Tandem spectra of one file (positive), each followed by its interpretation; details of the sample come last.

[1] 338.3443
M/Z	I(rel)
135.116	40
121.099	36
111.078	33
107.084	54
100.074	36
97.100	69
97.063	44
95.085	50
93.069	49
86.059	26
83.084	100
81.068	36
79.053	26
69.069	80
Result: [M+H]+ of C22H43NO. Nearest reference: FA 22:1 amide; the fit is partial. Compound class: fatty acid amide. RT 9.9 min.
Peak assignments: 69.069 C5H9+; 81.068 C6H9+; 83.084 C6H11+; 86.059 C4H8NO+; 93.069 C7H9+; 95.085 C7H11+; 97.063 C6H9O+; 97.100 C7H13+; 100.074 C5H10NO+; 107.084 C8H11+; 111.078 C7H11O+; 121.099 C9H13+; 135.116 C10H15+

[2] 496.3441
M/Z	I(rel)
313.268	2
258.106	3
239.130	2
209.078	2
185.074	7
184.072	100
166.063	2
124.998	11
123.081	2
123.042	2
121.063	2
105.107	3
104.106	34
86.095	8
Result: Level 3: LPC 16:0 | C24H50NO7P | [M+H]+. RT 6.7 min.
Peak assignments: 86.095 C5H12N+; 104.106 C5H14NO+; 124.998 C2H6O4P+; 184.072 C5H15NO4P+

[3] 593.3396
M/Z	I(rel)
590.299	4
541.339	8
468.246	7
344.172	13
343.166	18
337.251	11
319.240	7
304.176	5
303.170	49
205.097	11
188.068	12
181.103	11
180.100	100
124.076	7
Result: C33H45N4O6+; most likely C33H44N4O6 as [M+H]+. No structure assigned. Class: Tetrapyrroles and derivatives. RT 5.7 min.
Candidates for C33H44N4O6 [M+H]+, with the chance of each: Urobilinogen, CCC1=C(C)C(Cc2[nH]c(Cc3[nH]c(CC4NC(=O)C(C)=C4CC)c(C)c3CCC(=O)O)c(CCC(=O)O)c2C)NC1=O, p=47%; CCC1=C(C)C(Cc2[nH]c(Cc3[nH]c(CC4NC(=O)C(CC)=C4C)c(C)c3CCC(=O)O)c(CCC(=O)O)c2C)NC1=O, p=14%; none of these, p=39%
Peak assignments: 180.100 C10H14NO2+; 188.068 C11H10NO2+; 303.170 C22H23O+; 319.240 C24H31+; 337.251 C24H33O+; 343.166 C24H23O2+; 344.172 C22H22N3O+

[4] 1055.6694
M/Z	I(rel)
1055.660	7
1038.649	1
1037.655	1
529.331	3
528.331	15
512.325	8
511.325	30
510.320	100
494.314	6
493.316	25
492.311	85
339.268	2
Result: Ion formula C62H91N2O12+; adduct and structure open. RT 6.4 min.
Candidates for C31H45NO6 [2M+H]+, with the chance of each: CC(CCC(=O)Nc1ccc(O)c(C(=O)O)c1)C1CCC2C3CCC4CC(O)CCC4(C)C3CC(O)C12C (in silico), p=18%; CC(CCC(=O)Nc1ccc(O)c(C(=O)O)c1)C1CCC2C3C(O)CC4CC(O)CCC4(C)C3CCC12C, p=6%; none of these, p=76%
Peak assignments: 492.311 C24H46NO9+; 510.320 C24H48NO10+

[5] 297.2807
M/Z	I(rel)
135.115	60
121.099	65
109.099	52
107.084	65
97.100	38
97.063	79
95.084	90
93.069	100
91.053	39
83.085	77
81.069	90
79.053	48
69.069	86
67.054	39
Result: C19H37O2+; most likely C19H36O2 as [M+H]+. No structure assigned. RT 8.6 min.
Peak assignments: 67.054 C5H7+; 69.069 C5H9+; 79.053 C6H7+; 81.069 C6H9+; 83.085 C6H11+; 91.053 C7H7+; 93.069 C7H9+; 95.084 C7H11+; 97.063 C6H9O+; 97.100 C7H13+; 107.084 C8H11+; 109.099 C8H13+; 121.099 C9H13+; 135.115 C10H15+

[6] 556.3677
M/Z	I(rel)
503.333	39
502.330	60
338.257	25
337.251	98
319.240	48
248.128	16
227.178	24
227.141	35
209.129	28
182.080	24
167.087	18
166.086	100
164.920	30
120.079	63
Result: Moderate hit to Phe-CA, CC(CCC(=O)NC(Cc1ccccc1)C(=O)O)C1CCC2C3C(O)CC4CC(O)CCC4(C)C3CC(O)C12C; C33H49NO6 as [M+H]+. The formula is firmer than the structure. RT 5.8 min.
Peak assignments: 120.079 C8H10N+; 166.086 C9H12NO2+; 209.129 C16H17+; 227.141 C16H19O+; 227.178 C17H23+; 319.240 C24H31+; 337.251 C24H33O+; 502.330 C33H44NO3+; 503.333 C30H47O6+

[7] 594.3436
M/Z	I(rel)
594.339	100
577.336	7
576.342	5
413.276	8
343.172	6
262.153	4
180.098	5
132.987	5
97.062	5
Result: Tyr-CA, CC(CCC(=O)NC(Cc1ccc(O)cc1)C(=O)O)C1CCC2C3C(O)CC4CC(O)CCC4(C)C3CC(O)C12C or a close isomer (C33H49NO7, [M+Na]+). Class: Steroids and steroid derivatives. This ion alone may not settle the call. RT 5.3 min.
Peak assignments: 97.062 C4H10NaO+; 180.098 C8H15NNaO2+; 262.153 C17H21NNa+; 343.172 C17H27O7+; 413.276 C28H38NaO+; 594.339 C33H49NNaO7+ (precursor)

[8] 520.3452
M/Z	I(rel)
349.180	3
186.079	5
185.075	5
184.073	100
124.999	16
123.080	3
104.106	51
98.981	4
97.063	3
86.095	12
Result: Fragments are those of a lysophosphatidylcholine. Mass fits LPC 18:2, C26H50NO7P, as [M+H]+. RT 6.5 min.
Peak assignments: 86.095 C5H12N+; 104.106 C5H14NO+; 124.999 C2H6O4P+

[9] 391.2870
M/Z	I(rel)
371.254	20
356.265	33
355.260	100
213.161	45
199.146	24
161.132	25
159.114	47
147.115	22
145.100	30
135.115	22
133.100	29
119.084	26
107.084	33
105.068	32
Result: Ion formula C24H39O4+; adduct and structure open. Class: Steroids and steroid derivatives. RT 5.4 min.
Peak assignments: 105.068 C8H9+; 107.084 C8H11+; 119.084 C9H11+; 133.100 C10H13+; 135.115 C10H15+; 145.100 C11H13+; 147.115 C11H15+; 159.114 C12H15+; 161.132 C12H17+; 199.146 C15H19+; 213.161 C16H21+; 355.260 C24H35O2+

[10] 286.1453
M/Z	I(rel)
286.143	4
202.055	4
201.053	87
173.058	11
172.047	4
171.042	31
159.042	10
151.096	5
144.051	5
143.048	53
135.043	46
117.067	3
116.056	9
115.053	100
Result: Level 2: Piperine | C17H19NO3 | [M+H]+ | O=C(C=CC=Cc1ccc2c(c1)OCO2)N1CCCCC1. Compound class: Alkaloids and derivatives. RT 5.9 min.
Peak assignments: 115.053 C9H7+; 135.043 C8H7O2+; 143.048 C10H7O+; 159.042 C10H7O2+; 171.042 C11H7O2+; 173.058 C11H9O2+ (piece *C=CC=Cc1ccc2c(c1)OCO2); 201.053 C12H9O3+ (piece *C(=O)C=CC=Cc1ccc2c(c1)OCO2); 286.143 C17H20NO3+ (precursor)

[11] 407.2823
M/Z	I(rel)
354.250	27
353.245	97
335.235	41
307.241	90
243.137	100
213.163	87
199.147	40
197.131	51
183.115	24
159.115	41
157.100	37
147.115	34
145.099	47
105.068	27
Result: [M+H]+ of 3-alpha-7-beta-12-keto (C24H38O5); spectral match. C12(C)C(=O)CC3C(C(O)CC4CC(O)CCC43C)C1CCC2C(C)CCC(=O)O. Belongs to Lipids and lipid-like molecules > Steroids and steroid derivatives. RT 5.2 min.
Peak assignments: 105.068 C8H9+; 145.099 C11H13+; 147.115 C11H15+; 157.100 C12H13+; 159.115 C12H15+; 183.115 C14H15+; 197.131 C15H17+; 199.147 C15H19+; 213.163 C16H21+; 307.241 C23H31+; 335.235 C24H31O+; 353.245 C24H33O2+

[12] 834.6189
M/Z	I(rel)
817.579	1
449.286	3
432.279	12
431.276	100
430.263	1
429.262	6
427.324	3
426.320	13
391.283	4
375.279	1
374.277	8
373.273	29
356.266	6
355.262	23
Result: Ion formula C48H84NO10+; adduct and structure open. Class: Steroids and steroid derivatives. RT 5.5 min.
Peak assignments: 373.273 C27H35N+•; 426.320 C24H44NO5+; 431.276 C26H39O5+

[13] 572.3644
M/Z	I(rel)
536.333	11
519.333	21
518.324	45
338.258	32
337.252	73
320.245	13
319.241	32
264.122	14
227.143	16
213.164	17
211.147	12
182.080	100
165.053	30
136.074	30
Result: Tyr-CA, CC(CCC(=O)NC(Cc1ccc(O)cc1)C(=O)O)C1CCC2C3C(O)CC4CC(O)CCC4(C)C3CC(O)C12C or a close isomer (C33H49NO7, [M+H]+). Class: Steroids and steroid derivatives. RT 5.3 min.
Candidates for C33H49NO7 [M+H]+, with the chance of each: Tyr-CA, CC(CCC(=O)NC(Cc1ccc(O)cc1)C(=O)O)C1CCC2C3C(O)CC4CC(O)CCC4(C)C3CC(O)C12C, p=41%; CC(CCC(=O)NC(Cc1ccc(O)cc1)C(=O)O)C1C(O)CC2C3C(O)CC4CC(O)CCC4(C)C3CCC21C (in silico), p=3%; none of these, p=56%
Peak assignments: 136.074 C8H10NO+; 165.053 C9H9O3+; 182.080 C9H12NO3+; 211.147 C16H19+; 264.122 C14H18NO4+; 319.241 C24H31+; 337.252 C17H37O6+; 518.324 C33H44NO4+; 519.333 C33H45NO4+•; 536.333 C33H46NO5+

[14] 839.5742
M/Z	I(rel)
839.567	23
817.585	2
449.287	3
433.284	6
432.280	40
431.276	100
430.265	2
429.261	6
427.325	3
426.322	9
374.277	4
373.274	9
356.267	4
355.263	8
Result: Ion formula C48H80NaO10+; adduct and structure open. Class: Steroids and steroid derivatives. RT 5.5 min.
Candidates for C24H40O5 [2M+Na]+, with the chance of each: cholic acid, CC(CCC(=O)O)C1CCC2C3C(O)CC4CC(O)CCC4(C)C3CC(O)C12C, p=30%; Muricholic acid, CC(CCC(=O)O)C1CCC2C3C(O)C(O)C4CC(O)CCC4(C)C3CCC12C, p=7%; none of these, p=63%
Peak assignments: 429.261 C26H37O5+; 431.276 C26H39O5+

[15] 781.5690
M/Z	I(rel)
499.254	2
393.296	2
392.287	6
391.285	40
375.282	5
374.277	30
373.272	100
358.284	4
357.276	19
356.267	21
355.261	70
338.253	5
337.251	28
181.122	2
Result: Ion formula C48H77O8+; adduct and structure open. Class: Steroids and steroid derivatives. RT 5.9 min.
Candidates for C24H38O4 [2M+H]+, with the chance of each: 3a,7k-chenodeoxy-cholic-acid, CC(CCC(=O)O)C1CCC2C3C(=O)CC4CC(O)CCC4(C)C3CCC12C, p=30%; 3beta-Hydroxy-11-oxo-5beta-cholan-24-oic Acid, CC(CCC(=O)O)C1CCC2C3CCC4CC(O)CCC4(C)C3C(=O)CC12C, p=16%; CC(CCC(=O)O)C1CCC2C3CC(=O)C4CC(O)CCC4(C)C3CCC12C, p=12%; 12alpha-hydroxy-3-oxo-5beta-cholan-24-oate, CC(CCC(=O)O)C1CCC2C3CCC4CC(=O)CCC4(C)C3CC(O)C12C, p=5%; none of these, p=37%
Peak assignments: 337.251 C24H33O+; 355.261 C24H35O2+; 357.276 C24H37O2+; 373.272 C24H37O3+

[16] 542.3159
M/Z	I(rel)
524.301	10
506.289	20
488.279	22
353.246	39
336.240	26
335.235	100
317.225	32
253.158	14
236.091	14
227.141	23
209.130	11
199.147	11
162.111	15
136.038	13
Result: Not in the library, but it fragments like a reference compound (CC(CCC(=O)NCCS(=O)(=O)O)C1CCC2C3C(O)CC4CC(=O)CCC4(C)C3CC(O)C12C) offset by +28.0313 = +C2H4. So [M+H]+ of C28H47NO7S. The link is tentative. RT 5.4 min.
Peak assignments: 199.147 C15H19+; 209.130 C16H17+; 227.141 C16H19O+; 236.091 C9H18NO4S+; 317.225 C21H33S+; 335.235 C21H35OS+; 353.246 C21H37O2S+; 488.279 C28H42NO4S+; 506.289 C28H44NO5S+

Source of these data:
Species: Homo sapiens
Acquired on: maXis
Study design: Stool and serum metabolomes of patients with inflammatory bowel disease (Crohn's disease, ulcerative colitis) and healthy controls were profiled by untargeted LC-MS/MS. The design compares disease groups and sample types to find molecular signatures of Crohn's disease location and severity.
Material: feces
Clinical group: Crohn's disease
Study: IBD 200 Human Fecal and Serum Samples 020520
Tags: human, fecal, IBD
